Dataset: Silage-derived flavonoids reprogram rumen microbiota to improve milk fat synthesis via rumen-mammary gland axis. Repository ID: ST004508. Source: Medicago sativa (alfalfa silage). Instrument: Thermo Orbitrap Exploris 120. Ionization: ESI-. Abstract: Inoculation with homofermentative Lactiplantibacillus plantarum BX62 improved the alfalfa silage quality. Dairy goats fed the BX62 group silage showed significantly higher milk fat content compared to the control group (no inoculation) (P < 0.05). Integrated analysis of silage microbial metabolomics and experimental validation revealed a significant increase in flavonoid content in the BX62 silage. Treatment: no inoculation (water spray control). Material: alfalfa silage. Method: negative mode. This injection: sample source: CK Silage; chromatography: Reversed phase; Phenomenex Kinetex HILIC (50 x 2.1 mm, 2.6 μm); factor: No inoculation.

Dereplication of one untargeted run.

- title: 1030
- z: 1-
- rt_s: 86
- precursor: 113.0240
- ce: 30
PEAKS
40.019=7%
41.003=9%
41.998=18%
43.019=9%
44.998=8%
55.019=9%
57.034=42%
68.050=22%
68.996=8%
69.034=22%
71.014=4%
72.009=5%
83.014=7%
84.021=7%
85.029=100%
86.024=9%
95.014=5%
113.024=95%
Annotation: Ion C5H5O3-, likely [M-H]- of C5H6O3; structure open.
Assigned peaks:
  113.024 C5H5O3- (precursor)
  95.014 C5H3O2-
  85.029 C4H5O2-
  83.014 C4H3O2-
  71.014 C3H3O2-
  69.034 C4H5O-
  57.034 C3H5O-
  55.019 C3H3O-
  44.998 CHO2-
  43.019 C2H3O-
  41.003 C2HO-
Candidates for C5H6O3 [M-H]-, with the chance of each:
  32% CC1=C(O)C(=O)CO1
  12% 2-hydroxypent-2-enedial, O=CCC=C(O)C=O
  4% 2-hydroxy-5-methylfuran-3-one, CC1=CC(=O)C(O)O1
  52% none of these

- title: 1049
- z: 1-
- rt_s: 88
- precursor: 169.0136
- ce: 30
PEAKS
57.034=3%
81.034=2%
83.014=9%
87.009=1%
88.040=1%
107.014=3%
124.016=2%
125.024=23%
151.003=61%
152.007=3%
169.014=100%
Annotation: Ion C7H5O5-, likely [M-H]- of C7H6O5; structure open. Class: Benzene and substituted derivatives.
Assigned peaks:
  169.014 C7H5O5- (precursor)
  125.024 C6H5O3-
  83.014 C4H3O2-
Candidates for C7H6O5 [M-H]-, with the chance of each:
  47% Phloroglucinol carboxylic acid, O=C(O)c1c(O)cc(O)cc1O
  12% 7-oxabicyclo[4.2.0]octa-1(6),2,4-triene-4,5,8,8-tetrol, Oc1ccc2c(c1O)OC2(O)O
  9% 2,3,6-trihydroxybenzoic acid, O=C(O)c1c(O)ccc(O)c1O
  3% 1,3-benzodioxole-2,2,5-triol, Oc1ccc2c(c1)OC(O)(O)O2
  29% none of these

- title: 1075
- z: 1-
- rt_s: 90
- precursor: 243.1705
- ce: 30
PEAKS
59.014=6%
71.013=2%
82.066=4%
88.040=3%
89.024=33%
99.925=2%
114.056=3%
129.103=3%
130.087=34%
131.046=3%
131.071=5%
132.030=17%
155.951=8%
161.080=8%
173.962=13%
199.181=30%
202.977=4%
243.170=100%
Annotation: Ion C12H23N2O3-, likely [M-H]- of C12H24N2O3; structure open. Class: Carboxylic acids and derivatives.
Assigned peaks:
  243.170 C12H23N2O3- (precursor)
  199.181 C11H23N2O-
  131.071 C6H11O3-
  131.046 C4H7N2O3-
  130.087 C6H12NO2-
  129.103 C6H13N2O-
  114.056 C5H8NO2-
  89.024 C3H5O3-
  88.040 C3H6NO2-
  82.066 C5H8N-
  71.013 C3H3O2-
  59.014 C2H3O2-

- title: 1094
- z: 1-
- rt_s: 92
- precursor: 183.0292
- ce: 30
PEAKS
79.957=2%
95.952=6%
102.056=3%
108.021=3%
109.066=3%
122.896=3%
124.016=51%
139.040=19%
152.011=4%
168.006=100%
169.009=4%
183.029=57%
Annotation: Ion formula C8H7O5-; adduct and structure open. Class: Benzene and substituted derivatives.
Assigned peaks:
  183.029 C8H7O5- (precursor)
  168.006 C7H4O5-•
  139.040 C7H7O3-
  124.016 C6H4O3-•

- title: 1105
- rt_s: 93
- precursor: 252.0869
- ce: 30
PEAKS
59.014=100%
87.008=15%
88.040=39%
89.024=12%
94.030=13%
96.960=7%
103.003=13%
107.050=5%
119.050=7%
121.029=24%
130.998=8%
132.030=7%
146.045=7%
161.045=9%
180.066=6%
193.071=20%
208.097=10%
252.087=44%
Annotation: Unknown.
